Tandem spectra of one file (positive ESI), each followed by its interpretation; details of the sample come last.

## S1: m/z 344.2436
93.0699 24 C7H9+
105.0336 43 C7H5O+
135.0806 20 C9H11O+
139.0758 58 C8H11O2+
149.0598 23 C9H9O2+ (loss of C9H25NO3)
153.0915 24 C9H13O2+ (loss of C9H21NO3)
177.0549 47 C10H9O3+ (loss of C8H25NO2)
177.1273 17 C12H17O+ (loss of C6H17NO4)
179.1065 30 C11H15O2+ (loss of C7H19NO3)
195.1379 49 C12H19O2+ (loss of C6H15NO3)
217.1592 15 C15H21O+ (loss of C3H13NO4)
223.1329 26
225.1123 50
235.1696 15 C15H23O2+ (loss of C3H11NO3)
241.1439 100 C13H21O4+ (loss of C5H13NO)
245.1538 28 C16H21O2+ (loss of C2H13NO3)
263.1642 41 C16H23O3+ (loss of C2H11NO2)
281.1749 76 C16H25O4+ (loss of C2H9NO)
299.1855 38 C16H27O5+ (loss of C2H7N)
309.1329 19
309.1703 31
327.0095 20
ID: Ion C18H34NO5+, likely [M+NH4]+ of C18H30O5; structure open. Retention 6.5 min.

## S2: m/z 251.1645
85.0649 16 C5H9O+ (loss of C10H14O2)
93.0700 35 C7H9+ (loss of C8H14O3)
95.0856 6 C7H11+ (loss of C8H12O3)
105.0700 11 C8H9+ (loss of C7H14O3)
107.0857 9 C8H11+ (loss of C7H12O3)
109.0649 9 C7H9O+ (loss of C8H14O2)
111.0806 34 C7H11O+ (loss of C8H12O2)
123.0805 19 C8H11O+ (loss of C7H12O2)
125.0962 8 C8H13O+ (loss of C7H10O2)
133.1013 37 C10H13+ (loss of C5H10O3)
135.0805 11 C9H11O+ (loss of C6H12O2)
149.0963 5 C10H13O+ (loss of C5H10O2)
151.1119 30 C10H15O+ (loss of C5H8O2)
157.1016 6 C12H13+ (loss of C3H10O3)
169.1225 100 C10H17O2+ (loss of C5H6O)
173.1325 8 C13H17+ (loss of C2H6O3)
175.1120 14 C12H15O+ (loss of C3H8O2)
191.1431 8 C13H19O+ (loss of C2H4O2)
193.1230 6 C12H17O2+ (loss of C3H6O)
215.1434 11 C15H19O+ (loss of 2 H2O)
233.1538 27 C15H21O2+ (loss of H2O)
251.1644 88 C15H23O3+ (precursor)
ID: Composition C15H23O3+; not identified further. Retention 6.5 min.

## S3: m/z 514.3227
81.0701 17 C6H9+
83.0858 4 C6H11+
87.0442 20 C4H7O2+
89.0598 100 C4H9O2+
99.0441 85 C5H7O2+
99.0805 28 C6H11O+
107.0701 3
117.0549 3
131.0703 4 C6H11O3+
133.0860 82 C6H13O3+
143.1068 11 C8H15O2+
151.0967 3
177.1122 14 C8H17O4+
187.1329 6 C10H19O3+
195.1225 4 C8H19O5+
215.1275 3
231.1592 7 C12H23O4+
259.1541 16 C13H23O5+
303.1805 24
347.2066 12
391.2338 5
497.2962 14 C23H45O11+ (loss of NH3)
ID: Ion C23H48NO11+, likely [M+NH4]+ of C23H44O11; structure open. Retention 6.5 min.

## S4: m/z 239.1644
95.0493 20 C6H7O+ (loss of C8H16O2)
99.0442 18 C5H7O2+ (loss of C9H16O)
105.0338 58 C7H5O+ (loss of C7H18O2)
105.0700 23 C8H9+ (loss of C6H14O3)
111.0805 42 C7H11O+ (loss of C7H12O2)
119.0857 29 C9H11+ (loss of C5H12O3)
121.1013 19 C9H13+ (loss of C5H10O3)
123.0804 17 C8H11O+ (loss of C6H12O2)
125.0963 17 C8H13O+ (loss of C6H10O2)
133.1012 29 C10H13+ (loss of C4H10O3)
135.1167 19 C10H15+ (loss of C4H8O3)
145.1012 25 C11H13+ (loss of C3H10O3)
159.1171 53 C12H15+ (loss of C2H8O3)
161.1329 63 C12H17+ (loss of C2H6O3)
163.0757 50
175.1122 18 C12H15O+ (loss of C2H8O2)
179.1434 43 C12H19O+ (loss of C2H4O2)
185.1331 21 C14H17+ (loss of 3 H2O)
203.1436 78 C14H19O+ (loss of 2 H2O)
221.1187 23
221.1538 100 C14H21O2+ (loss of H2O)
239.1640 32 C14H23O3+ (precursor)
ID: Ion C14H23O3+, likely [M+H]+ of C14H22O3; structure open. Retention 6.5 min.

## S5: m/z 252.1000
79.0545 8 C6H7+ (loss of C4H12ClNO4)
87.0443 3
90.9947 4
93.0700 25 C7H9+ (loss of C3H10ClNO4)
97.0649 3
101.0600 2
111.0806 3
115.0312 3
117.0911 3
121.0648 21 C8H9O+ (loss of C2H10ClNO3)
139.0754 12 C8H11O2+ (loss of C2H8ClNO2)
147.0572 72 C7H12ClO+ (loss of C3H7NO3)
157.0422 6 C8H10ClO+ (loss of C2H9NO3)
170.1261 3
173.0806 5 C8H13O4+ (loss of C2H6ClN)
175.0522 100 C8H12ClO2+ (loss of C2H7NO2)
193.0626 4 C8H14ClO3+ (loss of C2H5NO)
217.1073 4
234.1521 3
235.0736 41 C10H16ClO4+ (loss of NH3)
235.1344 4
252.1006 3 C10H19ClNO4+ (precursor)
ID: Ion C10H19ClNO4+, likely [M+NH4]+ of C10H15ClO4; structure open. Retention 6.6 min.

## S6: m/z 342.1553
89.0599 100 C4H9O2+
133.0860 39 C6H13O3+
149.0235 5 C8H5O3+ (loss of C8H19NO4)
177.1123 27 C8H17O4+ (loss of C8H7NO3)
193.0497 11 C10H9O4+ (loss of C6H15NO3)
325.1287 40 C16H21O7+ (loss of NH3)
ID: Ion C16H24NO7+, likely [M+NH4]+ of C16H20O7; structure open. Retention 6.6 min.
Possible structures for C16H20O7 [M+NH4]+ (probability): O=C1OCCOCCOCCOCCOC(=O)c2cccc1c2: 25%; O=C1OCCOCCOCCOCCOC(=O)c2ccccc21: 24%; none of these: 51%

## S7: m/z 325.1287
89.0599 100 C4H9O2+
133.0860 28 C6H13O3+ (loss of C10H8O4)
149.0234 7 C8H5O3+ (loss of C8H16O4)
177.0341 2
177.1124 12 C8H17O4+ (loss of C8H4O3)
193.0498 13 C10H9O4+ (loss of C6H12O3)
261.1479 2
307.1534 2
325.1287 5 C16H21O7+ (precursor)
ID: Composition C16H21O7+; not identified further. Retention 6.6 min.
Possible structures (probability): O=C(O)c1ccccc1C(=O)OCCOCCOCCOCCO as [M+H-H2O]+: 30%; O=C1OCCOCCOCCOCCOC(=O)c2cccc1c2 as [M+H]+: 14%; O=C1OCCOCCOCCOCCOC(=O)c2ccccc21 as [M+H]+: 5%; none of these: 51%

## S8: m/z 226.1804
81.0701 3
93.0700 3
97.0649 2
107.0856 3
149.1327 18 C11H17+ (loss of C2H7NO2)
184.1698 100 C11H22NO+ (loss of C2H2O)
226.1803 55 C13H24NO2+ (precursor)
ID: Composition C13H24NO2+; not identified further. Retention 6.7 min.
Possible structures (probability): 11-acetamidoundecanoic acid, CC(=O)NCCCCCCCCCCC(=O)O as [M+H-H2O]+: 42%; 1-acetyl-azacyclododecan-2-one, CC(=O)N1CCCCCCCCCCC1=O as [M+H]+: 4%; none of these: 54%

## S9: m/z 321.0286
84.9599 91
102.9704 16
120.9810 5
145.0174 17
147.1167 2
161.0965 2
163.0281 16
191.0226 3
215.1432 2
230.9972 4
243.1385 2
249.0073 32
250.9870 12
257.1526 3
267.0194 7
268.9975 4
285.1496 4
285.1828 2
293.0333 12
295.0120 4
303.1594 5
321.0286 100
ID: No confident match or formula. Retention 6.7 min.

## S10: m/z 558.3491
81.0701 11 C6H9+
87.0443 16 C4H7O2+
89.0599 65 C4H9O2+
99.0442 100 C5H7O2+
99.0806 25 C6H11O+
117.0550 4 C5H9O3+
131.0706 4
133.0861 51 C6H13O3+
143.0705 3
143.1069 9 C8H15O2+
151.0965 2
177.1124 11 C8H17O4+
187.1330 8 C10H19O3+
195.1229 2
231.1592 3
239.1494 2
259.1542 3
303.1806 10 C15H27O6+
347.2069 7
391.2333 4
423.2231 3
541.3231 9 C25H49O12+ (loss of NH3)
ID: Ion C25H52NO12+, likely [M+NH4]+ of C25H48O12; structure open. Retention 6.7 min.

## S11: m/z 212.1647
79.0545 7 C6H7+ (loss of C6H15NO2)
81.0701 21 C6H9+ (loss of C6H13NO2)
83.0858 30 C6H11+ (loss of C6H11NO2)
93.0700 25 C7H9+ (loss of C5H13NO2)
95.0857 12 C7H11+ (loss of C5H11NO2)
96.0809 6 C6H10N+ (loss of C6H12O2)
97.0650 10 C6H9O+ (loss of C6H13NO)
100.0758 8 C5H10NO+ (loss of C7H12O)
107.0857 18 C8H11+ (loss of C4H11NO2)
109.1015 8 C8H13+ (loss of C4H9NO2)
111.0805 12 C7H11O+ (loss of C5H11NO)
114.0913 7 C6H12NO+ (loss of C6H10O)
121.1012 12 C9H13+ (loss of C3H9NO2)
135.1173 5 C10H15+ (loss of C2H7NO2)
149.1327 62 C11H17+ (loss of CH5NO2)
159.1170 11 C12H15+ (loss of 2 H2O + NH3)
166.1593 85 C11H20N+ (loss of CH2O2)
167.1432 19 C11H19O+ (loss of CH3NO)
177.1274 10 C12H17O+ (loss of H2O + NH3)
184.1699 14 C11H22NO+ (loss of CO)
194.1542 19 C12H20NO+ (loss of H2O)
212.1647 100 C12H22NO2+ (precursor)
ID: Composition C12H22NO2+; not identified further. Retention 6.7 min.

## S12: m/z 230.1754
81.0701 5 C6H9+ (loss of C6H15NO3)
83.0858 7 C6H11+ (loss of C6H13NO3)
93.0700 6 C7H9+ (loss of C5H15NO3)
95.0855 3
97.0649 3
107.0856 4 C8H11+ (loss of C4H13NO3)
109.1013 2
111.0805 3
121.1013 4
128.1435 2
130.1227 4
135.1169 2
149.1327 19 C11H17+ (loss of CH7NO3)
159.1172 3
166.1593 25 C11H20N+ (loss of CH2O2 + H2O)
167.1432 8 C11H19O+ (loss of CH5NO2)
177.1276 4
184.1699 7 C11H22NO+ (loss of CH2O2)
194.1541 11 C12H20NO+ (loss of 2 H2O)
195.1380 4 C12H19O2+ (loss of H2O + NH3)
212.1647 100 C12H22NO2+ (loss of H2O)
213.1487 2
ID: Ion C12H24NO3+, likely [M+H]+ of C12H23NO3; structure open. Retention 6.7 min.
Possible structures for C12H23NO3 [M+H]+ (probability): 12-amino-12-oxododecanoic acid, NC(=O)CCCCCCCCCCC(=O)O (in silico): 21%; none of these: 79%

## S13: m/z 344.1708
89.0599 9 C4H9O2+
105.0336 76 C7H5O+
133.0859 4
149.0599 42 C9H9O2+ (loss of C7H17NO5)
177.0548 100 C10H9O3+ (loss of C6H17NO4)
221.0812 7
309.1337 12 C16H21O6+ (loss of H2O + NH3)
ID: Composition C16H26NO7+; not identified further. Retention 6.7 min.

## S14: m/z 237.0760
89.0599 28 C4H9O2+ (loss of C8H4O3)
109.0648 2
121.1014 2
123.0807 5 C8H11O+ (loss of C4H2O4)
149.0236 100 C8H5O3+ (loss of C4H8O2)
159.1173 3
163.0393 2
177.0909 3
193.0493 5 C10H9O4+ (loss of C2H4O)
219.1388 4
237.0760 7 C12H13O5+ (precursor)
ID: Composition C12H13O5+; not identified further. Retention 6.7 min.

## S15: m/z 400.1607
149.0235 8 C8H5O3+
155.0705 11 C8H11O3+
173.0815 6 C8H13O4+
193.0497 58 C10H9O4+
237.0760 100 C12H13O5+ (loss of C6H13NO4)
365.1231 37 C18H21O8+ (loss of H2O + NH3)
ID: Ion C18H26NO9+, likely [M+NH4]+ of C18H22O9; structure open. Class: Carboxylic acids and derivatives. Retention 6.7 min.

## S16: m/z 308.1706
83.0493 4
87.0442 100 C4H7O2+
97.0649 2
111.0441 22 C6H7O2+ (loss of C7H19NO5)
115.0755 15 C6H11O2+ (loss of C7H15NO5)
129.0547 9 C6H9O3+ (loss of C7H17NO4)
143.0704 13 C7H11O3+ (loss of C6H15NO4)
149.0809 2
155.0703 25 C8H11O3+ (loss of C5H15NO4)
161.0810 12 C7H13O4+ (loss of C6H13NO3)
187.0966 93 C9H15O4+ (loss of C4H11NO3)
217.1072 8 C10H17O5+ (loss of C3H9NO2)
241.1073 2
277.1284 2
ID: Ion C13H26NO7+, likely [M+NH4]+ of C13H22O7; structure open. Retention 6.8 min.
Possible structures for C13H22O7 [M+NH4]+ (probability): COC(=O)CCCCC(=O)OCCOCCOC(C)=O (in silico): 11%; none of these: 89%

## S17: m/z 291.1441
83.0494 6 C5H7O+
87.0442 100 C4H7O2+
97.0647 3
99.0805 3
111.0442 26 C6H7O2+ (loss of C7H16O5)
115.0755 18 C6H11O2+ (loss of C7H12O5)
129.0548 13 C6H9O3+ (loss of C7H14O4)
143.0704 10 C7H11O3+ (loss of C6H12O4)
149.0811 2
155.0704 31 C8H11O3+ (loss of C5H12O4)
161.0812 8 C7H13O4+ (loss of C6H10O3)
187.0967 67 C9H15O4+ (loss of C4H8O3)
217.1069 6 C10H17O5+ (loss of C3H6O2)
ID: Ion C13H23O7+, likely [M+H]+ of C13H22O7; structure open. Retention 6.8 min.

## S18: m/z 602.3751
81.0701 8 C6H9+
87.0442 12 C4H7O2+
89.0598 61 C4H9O2+
99.0441 100 C5H7O2+
99.0805 18 C6H11O+
117.0546 2
131.0704 4
133.0860 50 C6H13O3+
143.0703 4 C7H11O3+
143.1067 6 C8H15O2+
151.0964 2
177.1122 9 C8H17O4+
187.1328 6 C10H19O3+
231.1236 3
231.1587 4
283.1752 2
303.1803 4
347.2075 2
585.3482 6 C27H53O13+ (loss of NH3)
ID: Ion C27H56NO13+, likely [M+NH4]+ of C27H52O13; structure open. Retention 6.8 min.

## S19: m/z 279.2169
80.9479 10
85.0649 17 C5H9O+ (loss of C9H22O4)
87.0807 100 C5H11O+ (loss of C9H20O4)
99.0443 10 C5H7O2+ (loss of C9H24O3)
103.0753 9 C5H11O2+ (loss of C9H20O3)
109.0651 9 C7H9O+ (loss of C7H22O4)
111.0806 16 C7H11O+ (loss of C7H20O4)
117.0910 12 C6H13O2+ (loss of C8H18O3)
119.0856 8 C9H11+ (loss of C5H20O5)
131.0494 20
137.0964 9 C9H13O+ (loss of C5H18O4)
143.1071 9 C8H15O2+ (loss of C6H16O3)
145.1225 95 C8H17O2+ (loss of C6H14O3)
149.0236 9
163.0760 10
173.0599 31
203.1638 18 C11H23O3+ (loss of C3H8O2)
205.0861 23
243.1382 12
261.0761 16
261.1486 46
279.2181 24 C14H31O5+ (precursor)
ID: Ion C14H31O5+, likely [M+H]+ of C14H30O5; structure open. Retention 6.8 min.
Possible structures for C14H30O5 [M+H]+ (probability): CCOCC(C)OCC(C)OCC(C)OCC(C)O: 22%; 2-[2-[2-(2-ethoxypropoxy)propoxy]propoxy]propan-1-ol, CCOC(C)COC(C)COC(C)COC(C)CO: 10%; none of these: 68%

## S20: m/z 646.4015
81.0702 7 C6H9+
87.0442 12 C4H7O2+
89.0598 67 C4H9O2+
99.0441 100 C5H7O2+
99.0805 17 C6H11O+
113.0959 2
117.0547 5 C5H9O3+
131.0702 4
133.0860 51 C6H13O3+
143.0702 3
143.1067 5 C8H15O2+
161.0812 3
177.1123 8 C8H17O4+
231.1591 2
239.1492 3
303.1808 6 C15H27O6+
347.2064 2
629.3744 6 C29H57O14+ (loss of NH3)
ID: Ion C29H60NO14+, likely [M+NH4]+ of C29H56O14; structure open. Retention 6.8 min.
Possible structures for C29H56O14 [M+NH4]+ (probability): C#CCOCCOCCOCCOCCOCCOCCOCCOCCOCCOCCOCCOCCOCCO: 21%; none of these: 79%

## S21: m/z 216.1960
81.0701 30 C6H9+ (loss of C6H17NO2)
83.0857 44 C6H11+ (loss of C6H15NO2)
93.0700 15 C7H9+ (loss of C5H17NO2)
95.0856 20 C7H11+ (loss of C5H15NO2)
97.0650 17 C6H9O+ (loss of C6H17NO)
97.1013 34 C7H13+ (loss of C5H13NO2)
100.0758 6 C5H10NO+ (loss of C7H16O)
107.0857 32 C8H11+ (loss of C4H15NO2)
109.1013 10 C8H13+ (loss of C4H13NO2)
111.0806 17 C7H11O+ (loss of C5H15NO)
114.0914 6 C6H12NO+ (loss of C6H14O)
121.1013 25 C9H13+ (loss of C3H13NO2)
123.1169 8 C9H15+ (loss of C3H11NO2)
125.0962 14
128.1071 7 C7H14NO+ (loss of C5H12O)
135.1170 9 C10H15+ (loss of C2H11NO2)
139.1119 7 C9H15O+ (loss of C3H11NO)
163.1483 100 C12H19+ (loss of 2 H2O + NH3)
170.1178 6
181.1589 50 C12H21O+ (loss of H2O + NH3)
198.1854 25 C12H24NO+ (loss of H2O)
216.1958 11 C12H26NO2+ (precursor)
ID: Composition C12H26NO2+; not identified further. Retention 6.8 min.

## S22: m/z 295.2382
83.0858 3
98.0964 3
100.1122 25 C6H14N+ (loss of C11H17NO2)
107.0855 2
166.1588 2
168.1749 100 C11H22N+ (loss of C6H9NO2)
209.1650 3
227.1758 7 C12H23N2O2+ (loss of C5H8)
277.2285 3
295.2384 87 C17H31N2O2+ (precursor)
ID: Composition C17H31N2O2+; not identified further. Retention 6.8 min.

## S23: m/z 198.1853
81.0701 25 C6H9+ (loss of C6H15NO)
83.0492 12 C5H7O+ (loss of C7H17N)
83.0858 65 C6H11+ (loss of C6H13NO)
85.0650 9 C5H9O+ (loss of C7H15N)
91.0543 23
93.0700 17 C7H9+ (loss of C5H15NO)
95.0856 24 C7H11+ (loss of C5H13NO)
97.0649 18 C6H9O+ (loss of C6H15N)
97.1014 55 C7H13+ (loss of C5H11NO)
100.0758 21 C5H10NO+ (loss of C7H14)
107.0855 22 C8H11+ (loss of C4H13NO)
109.1009 11 C8H13+ (loss of C4H11NO)
111.0805 22 C7H11O+ (loss of C5H13N)
114.0912 24 C6H12NO+ (loss of C6H12)
121.1016 35 C9H13+ (loss of C3H11NO)
123.1167 9 C9H15+ (loss of C3H9NO)
126.9553 12
135.1165 12 C10H15+ (loss of C2H9NO)
163.1482 94 C12H19+ (loss of H2O + NH3)
170.1536 16
181.1585 50 C12H21O+ (loss of NH3)
198.1853 100 C12H24NO+ (precursor)
ID: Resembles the [M+H-H2O]+ spectrum of 3-hydroxylauric acid (CCCCCCCCCC(O)CC(=O)O, m/z 199.1693); the precursor differs by +HN -O. 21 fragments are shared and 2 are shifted. That gives C12H24NO+. Suggests O replaced by NH (such as acid to amide). The scaffold is a hypothesis. May be an in-source fragment of S21. Retention 6.9 min.

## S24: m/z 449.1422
81.0701 1
87.0443 1 C4H7O2+
89.0598 2 C4H9O2+
95.0491 1 C6H7O+
111.0440 1 C6H7O2+
133.0860 2 C6H13O3+
139.0755 1 C8H11O2+
149.0231 1 C8H5O3+
155.0703 1 C8H11O3+
173.0813 3 C8H13O4+
193.0496 4 C10H9O4+
195.0631 1 C8H12NaO4+
215.0315 3 C10H8NaO4+
277.0685 15 C12H14NaO6+ (loss of C8H12O4)
281.1022 12 C14H17O6+ (loss of C6H9NaO4)
283.1154 2 C12H20NaO6+ (loss of C8H6O4)
321.0949 1 C14H18NaO7+ (loss of C6H8O3)
449.1420 100 C20H26NaO10+ (precursor)
ID: Ion C20H26NaO10+, likely [M+Na]+ of C20H26O10; structure open. Retention 6.9 min.

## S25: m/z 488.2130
83.0493 3
111.0441 7 C6H7O2+
149.0234 13 C8H5O3+
155.0703 38 C8H11O3+
173.0809 28 C8H13O4+
193.0495 40 C10H9O4+
217.1070 4 C10H17O5+
237.0758 16 C12H13O5+
255.0864 15 C12H15O6+
281.1021 100 C14H17O6+
343.1388 8 C16H23O8+ (loss of C6H11NO3)
409.1496 11 C20H25O9+ (loss of C2H9NO2)
453.1757 55 C22H29O10+ (loss of H2O + NH3)
ID: Ion C22H34NO11+, likely [M+NH4]+ of C22H30O11; structure open. Retention 6.9 min.

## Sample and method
Source given for the study: environmental samples
MS platform: Q Exactive
Setting: coral reef
Material: reef water dissolved organic matter
Study: Moorea2021 Diel PearlJam Recharge
Tags: Coral reefs, DOM
